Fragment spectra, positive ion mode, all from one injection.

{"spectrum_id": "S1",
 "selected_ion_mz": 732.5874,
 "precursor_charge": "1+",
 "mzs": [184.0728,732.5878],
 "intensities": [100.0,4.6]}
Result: Lipid PC O-33:1 (C41H82NO7P, [M+H]+); chains and positions are not fixed. Estimated probability 0.99. It comes off at 681 s. Collision energy 25.
Annotated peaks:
m/z 732.5878 precursor
m/z 184.0728 C5H15NO4P+

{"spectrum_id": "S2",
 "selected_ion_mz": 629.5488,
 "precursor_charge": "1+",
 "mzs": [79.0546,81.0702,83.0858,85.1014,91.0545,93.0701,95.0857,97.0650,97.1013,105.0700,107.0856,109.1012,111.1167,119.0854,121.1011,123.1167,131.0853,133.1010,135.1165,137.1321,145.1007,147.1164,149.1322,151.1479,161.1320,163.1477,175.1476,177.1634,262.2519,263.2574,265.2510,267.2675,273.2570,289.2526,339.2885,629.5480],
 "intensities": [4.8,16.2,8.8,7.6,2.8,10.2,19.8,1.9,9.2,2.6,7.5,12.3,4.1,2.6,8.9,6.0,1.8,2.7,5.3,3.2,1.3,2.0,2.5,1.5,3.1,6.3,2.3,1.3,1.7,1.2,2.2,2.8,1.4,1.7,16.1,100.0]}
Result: Composition C41H73O4+; not identified further. Estimated probability 0.99. It comes off at 685 s. Collision energy 25.
Annotated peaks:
m/z 629.5480 precursor
m/z 339.2885 C21H39O3+
m/z 289.2526 C20H33O+
m/z 273.2570 C20H33+
m/z 267.2675 C18H35O+
m/z 177.1634 C13H21+
m/z 175.1476 C13H19+
m/z 163.1477 C12H19+
m/z 161.1320 C12H17+
m/z 151.1479 C11H19+
m/z 149.1322 C11H17+
m/z 147.1164 C11H15+
m/z 145.1007 C11H13+
m/z 137.1321 C10H17+
m/z 135.1165 C10H15+
m/z 133.1010 C10H13+
m/z 131.0853 C10H11+
m/z 123.1167 C9H15+
m/z 121.1011 C9H13+
m/z 119.0854 C9H11+
m/z 111.1167 C8H15+
m/z 109.1012 C8H13+
m/z 107.0856 C8H11+
m/z 105.0700 C8H9+
m/z 97.1013 C7H13+
m/z 97.0650 C6H9O+
m/z 95.0857 C7H11+
m/z 93.0701 C7H9+
m/z 91.0545 C7H7+
m/z 85.1014 C6H13+
m/z 83.0858 C6H11+
m/z 81.0702 C6H9+
m/z 79.0546 C6H7+

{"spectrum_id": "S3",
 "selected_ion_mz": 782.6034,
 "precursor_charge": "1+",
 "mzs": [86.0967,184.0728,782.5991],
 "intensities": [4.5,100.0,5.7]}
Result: Composition C45H85NO7P+; not identified further. Class: Glycerophospholipids. Estimated probability 0.98. It comes off at 686 s. Collision energy 25.
Annotated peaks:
m/z 782.5991 precursor
m/z 184.0728 C5H15NO4P+
m/z 86.0967 C5H12N+

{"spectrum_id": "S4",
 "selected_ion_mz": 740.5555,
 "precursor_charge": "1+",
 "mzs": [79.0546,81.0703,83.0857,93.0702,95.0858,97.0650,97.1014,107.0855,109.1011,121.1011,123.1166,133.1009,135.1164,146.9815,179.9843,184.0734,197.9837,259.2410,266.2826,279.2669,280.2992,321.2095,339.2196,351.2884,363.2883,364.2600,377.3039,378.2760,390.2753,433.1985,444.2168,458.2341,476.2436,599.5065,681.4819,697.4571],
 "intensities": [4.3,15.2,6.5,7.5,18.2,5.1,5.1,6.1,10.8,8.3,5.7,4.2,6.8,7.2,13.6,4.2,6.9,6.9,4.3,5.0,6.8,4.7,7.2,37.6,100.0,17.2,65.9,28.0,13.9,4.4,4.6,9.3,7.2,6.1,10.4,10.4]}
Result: Lipid PC O-32:1 (C40H80NO7P, [M+Na]+); chains and positions are not fixed. Another ion of the same compound would help confirm this. Estimated probability 0.91. It comes off at 687 s. Collision energy 25.
Annotated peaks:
m/z 681.4819 C37H71NaO7P+ (C3H9N lost)
m/z 390.2753 C18H42NNaO4P+
m/z 364.2600 C22H36O4+•
m/z 351.2884 C22H39O3+
m/z 280.2992 C19H38N+
m/z 279.2669 C17H36NaO+
m/z 146.9815 C2H5NaO4P+
m/z 135.1164 C10H15+
m/z 133.1009 C10H13+
m/z 123.1166 C9H15+
m/z 121.1011 C9H13+
m/z 109.1011 C8H13+
m/z 107.0855 C8H11+
m/z 97.1014 C7H13+
m/z 97.0650 C6H9O+
m/z 95.0858 C7H11+
m/z 93.0702 C7H9+
m/z 83.0857 C6H11+
m/z 81.0703 C6H9+
m/z 79.0546 C6H7+

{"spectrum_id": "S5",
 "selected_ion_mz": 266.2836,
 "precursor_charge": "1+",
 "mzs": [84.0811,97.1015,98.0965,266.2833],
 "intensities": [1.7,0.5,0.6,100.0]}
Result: Composition C18H36N+; not identified further. Estimated probability 1.00. It comes off at 687 s. Collision energy 25.
Chance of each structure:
C=CC[N+]1(CCC(C)CCCC(C)C)CCCCC1 as [M]+ (0.07)
Stearonitrile, CCCCCCCCCCCCCCCCCC#N as [M+H]+ (0.06)
none of these (0.87)
Annotated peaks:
m/z 266.2833 precursor
m/z 98.0965 C6H12N+ (C12H24 lost)
m/z 97.1015 C7H13+ (C11H23N lost)
m/z 84.0811 C5H10N+ (C13H26 lost)

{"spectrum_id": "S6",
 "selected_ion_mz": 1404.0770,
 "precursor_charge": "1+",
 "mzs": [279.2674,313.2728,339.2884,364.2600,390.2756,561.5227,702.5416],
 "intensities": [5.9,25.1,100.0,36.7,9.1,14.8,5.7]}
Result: Lipid PE O-34:2 (C39H76NO7P, [2M+H]+); chains and positions are not fixed. Another ion of the same compound would help confirm this. Estimated probability 0.92. It comes off at 688 s. Collision energy 25.
Annotated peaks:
m/z 364.2600 C22H36O4+•
m/z 339.2884 C21H39O3+
m/z 279.2674 C19H35O+

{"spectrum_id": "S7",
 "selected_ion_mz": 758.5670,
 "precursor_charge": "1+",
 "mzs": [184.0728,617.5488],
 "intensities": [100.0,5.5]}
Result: Composition C42H81NO8P+; not identified further. Estimated probability 1.00. It comes off at 688 s. Collision energy 25.
Annotated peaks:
m/z 617.5488 C40H73O4+ (C2H8NO4P lost)
m/z 184.0728 C5H15NO4P+

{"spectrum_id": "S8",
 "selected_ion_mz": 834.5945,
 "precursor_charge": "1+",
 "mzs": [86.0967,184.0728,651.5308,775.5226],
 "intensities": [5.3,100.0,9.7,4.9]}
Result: Lipid PC 40:6 (C48H84NO8P, [M+H]+); chains and positions are not fixed. Estimated probability 0.96. It comes off at 689 s. Collision energy 25.
Annotated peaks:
m/z 651.5308 C36H76O7P+ (C12H9NO lost)
m/z 184.0728 C5H15NO4P+
m/z 86.0967 C5H12N+

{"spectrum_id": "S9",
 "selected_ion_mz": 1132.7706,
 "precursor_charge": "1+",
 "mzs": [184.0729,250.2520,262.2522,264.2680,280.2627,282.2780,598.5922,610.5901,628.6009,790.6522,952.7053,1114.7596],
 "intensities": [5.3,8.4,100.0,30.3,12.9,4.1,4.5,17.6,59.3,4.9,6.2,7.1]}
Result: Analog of Hex2Cer 42:3;O2; mass difference +162.0528, +C6H10O5. That gives C60H109NO18 ([M+H]+). Treat the relationship as a lead only. It comes off at 689 s. Collision energy 25.
Annotated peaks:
m/z 1114.7596 C60H108NO17+ (H2O lost)
m/z 280.2627 C18H34NO+
m/z 262.2522 C18H32N+

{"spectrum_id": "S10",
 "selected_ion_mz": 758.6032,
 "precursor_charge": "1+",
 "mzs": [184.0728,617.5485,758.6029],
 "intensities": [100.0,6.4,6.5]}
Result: Likely formula C43H84NO7P ([M+H]+, ion C43H85NO7P+). Estimated probability 0.98. It comes off at 690 s. Collision energy 25.
Annotated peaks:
m/z 758.6029 precursor
m/z 184.0728 C5H15NO4P+

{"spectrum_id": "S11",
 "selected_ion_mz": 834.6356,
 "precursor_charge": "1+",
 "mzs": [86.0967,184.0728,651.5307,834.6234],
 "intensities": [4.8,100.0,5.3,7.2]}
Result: Composition C49H89NO7P+; not identified further. Estimated probability 0.95. It comes off at 690 s. Collision energy 25.
Annotated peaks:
m/z 651.5307 C36H76O7P+ (C13H13N lost)
m/z 184.0728 C5H15NO4P+
m/z 86.0967 C5H12N+

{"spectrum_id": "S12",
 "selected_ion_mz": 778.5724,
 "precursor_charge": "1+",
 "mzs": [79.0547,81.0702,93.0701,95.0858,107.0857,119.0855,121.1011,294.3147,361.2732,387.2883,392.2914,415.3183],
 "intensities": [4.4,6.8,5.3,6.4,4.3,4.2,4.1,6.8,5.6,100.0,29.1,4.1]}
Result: Composition C45H81NO7P+; not identified further. Estimated probability 1.00. It comes off at 691 s. Collision energy 25.
Annotated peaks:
m/z 392.2914 C20H43NO4P+
m/z 387.2883 C25H39O3+
m/z 361.2732 C23H37O3+
m/z 294.3147 C20H40N+
m/z 121.1011 C9H13+
m/z 119.0855 C9H11+
m/z 107.0857 C8H11+
m/z 95.0858 C7H11+
m/z 93.0701 C7H9+
m/z 81.0702 C6H9+
m/z 79.0547 C6H7+

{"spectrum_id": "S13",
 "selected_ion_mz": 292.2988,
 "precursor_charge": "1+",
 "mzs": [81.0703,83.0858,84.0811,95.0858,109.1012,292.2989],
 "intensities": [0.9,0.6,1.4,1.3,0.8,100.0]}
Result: Composition C20H38N+; not identified further. Estimated probability 0.99. It comes off at 691 s. Collision energy 25.
Annotated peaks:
m/z 292.2989 precursor
m/z 109.1012 C8H13+ (C12H25N lost)
m/z 95.0858 C7H11+ (C13H27N lost)
m/z 84.0811 C5H10N+
m/z 83.0858 C6H11+
m/z 81.0703 C6H9+

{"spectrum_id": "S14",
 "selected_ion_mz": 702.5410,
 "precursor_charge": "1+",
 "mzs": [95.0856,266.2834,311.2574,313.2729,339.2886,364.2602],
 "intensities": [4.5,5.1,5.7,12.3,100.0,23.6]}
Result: Likely formula C39H76NO7P ([M+H]+, ion C39H77NO7P+). Estimated probability 0.99. It comes off at 691 s. Collision energy 25.
Annotated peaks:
m/z 364.2602 C18H39NO4P+
m/z 339.2886 C21H39O3+
m/z 313.2729 C19H37O3+
m/z 311.2574 C19H35O3+
m/z 266.2834 C18H36N+
m/z 95.0856 C7H11+

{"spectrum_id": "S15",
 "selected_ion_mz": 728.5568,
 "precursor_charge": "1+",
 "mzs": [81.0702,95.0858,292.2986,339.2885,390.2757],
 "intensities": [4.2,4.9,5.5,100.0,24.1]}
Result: Likely formula C41H78NO7P ([M+H]+, ion C41H79NO7P+). Estimated probability 0.91. It comes off at 691 s. Collision energy 25.
Annotated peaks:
m/z 390.2757 C20H41NO4P+
m/z 339.2885 C21H39O3+
m/z 95.0858 C7H11+
m/z 81.0702 C6H9+

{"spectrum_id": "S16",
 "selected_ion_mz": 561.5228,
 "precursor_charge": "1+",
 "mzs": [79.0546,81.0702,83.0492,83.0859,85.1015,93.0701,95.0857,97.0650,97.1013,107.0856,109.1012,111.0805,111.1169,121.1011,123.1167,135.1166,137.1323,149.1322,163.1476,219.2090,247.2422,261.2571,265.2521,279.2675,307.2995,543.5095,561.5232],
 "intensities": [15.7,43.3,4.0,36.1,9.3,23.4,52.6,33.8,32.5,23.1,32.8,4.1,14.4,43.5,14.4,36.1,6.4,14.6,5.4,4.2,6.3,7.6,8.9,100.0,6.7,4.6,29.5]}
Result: Ion formula probably C37H69O3+. Estimated probability 0.87. It comes off at 691 s. Collision energy 25.
Annotated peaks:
m/z 561.5232 precursor
m/z 307.2995 C21H39O+
m/z 279.2675 C19H35O+
m/z 265.2521 C18H33O+
m/z 261.2571 C19H33+
m/z 247.2422 C18H31+
m/z 163.1476 C12H19+
m/z 149.1322 C11H17+
m/z 137.1323 C10H17+
m/z 135.1166 C10H15+
m/z 123.1167 C9H15+
m/z 121.1011 C9H13+
m/z 111.1169 C8H15+
m/z 111.0805 C7H11O+
m/z 109.1012 C8H13+
m/z 107.0856 C8H11+
m/z 97.1013 C7H13+
m/z 97.0650 C6H9O+
m/z 95.0857 C7H11+
m/z 93.0701 C7H9+
m/z 85.1015 C6H13+
m/z 83.0859 C6H11+
m/z 83.0492 C5H7O+
m/z 81.0702 C6H9+
m/z 79.0546 C6H7+

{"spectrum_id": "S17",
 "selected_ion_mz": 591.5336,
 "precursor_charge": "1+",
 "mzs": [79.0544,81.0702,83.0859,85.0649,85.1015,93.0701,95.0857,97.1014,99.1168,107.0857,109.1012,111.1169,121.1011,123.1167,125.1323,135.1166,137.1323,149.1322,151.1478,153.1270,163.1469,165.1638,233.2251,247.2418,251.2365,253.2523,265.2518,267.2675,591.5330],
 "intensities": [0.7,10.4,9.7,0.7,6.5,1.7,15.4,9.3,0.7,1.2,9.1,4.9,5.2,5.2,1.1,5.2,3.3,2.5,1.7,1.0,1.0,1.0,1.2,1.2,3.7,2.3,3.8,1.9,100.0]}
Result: Composition C38H71O4+; not identified further. Estimated probability 1.00. It comes off at 693 s. Collision energy 25.
Annotated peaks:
m/z 591.5330 precursor
m/z 267.2675 C18H35O+
m/z 265.2518 C18H33O+
m/z 253.2523 C17H33O+
m/z 251.2365 C17H31O+
m/z 247.2418 C18H31+
m/z 165.1638 C12H21+
m/z 153.1270 C10H17O+
m/z 151.1478 C11H19+
m/z 149.1322 C11H17+
m/z 137.1323 C10H17+
m/z 135.1166 C10H15+
m/z 125.1323 C9H17+
m/z 123.1167 C9H15+
m/z 121.1011 C9H13+
m/z 111.1169 C8H15+
m/z 109.1012 C8H13+
m/z 107.0857 C8H11+
m/z 99.1168 C7H15+
m/z 97.1014 C7H13+
m/z 95.0857 C7H11+
m/z 93.0701 C7H9+
m/z 85.1015 C6H13+
m/z 85.0649 C5H9O+
m/z 83.0859 C6H11+
m/z 81.0702 C6H9+
m/z 79.0544 C6H7+

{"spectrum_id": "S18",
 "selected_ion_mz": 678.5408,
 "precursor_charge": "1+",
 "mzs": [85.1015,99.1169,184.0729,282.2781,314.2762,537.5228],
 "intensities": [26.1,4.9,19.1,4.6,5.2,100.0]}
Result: Composition C37H77NO7P+; not identified further. Class: Glycerophospholipids. Estimated probability 0.99. It comes off at 693 s. Collision energy 25.
Annotated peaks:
m/z 537.5228 C35H69O3+ (C2H8NO4P lost)
m/z 184.0729 C5H15NO4P+
m/z 99.1169 C7H15+
m/z 85.1015 C6H13+

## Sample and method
Organism: Homo sapiens
Mass spectrometer: ABI Sciex 6600 TripleTOF
Strain: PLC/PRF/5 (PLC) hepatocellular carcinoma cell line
Genotype: circLARP2 knockout
Material: Cultured cells
Run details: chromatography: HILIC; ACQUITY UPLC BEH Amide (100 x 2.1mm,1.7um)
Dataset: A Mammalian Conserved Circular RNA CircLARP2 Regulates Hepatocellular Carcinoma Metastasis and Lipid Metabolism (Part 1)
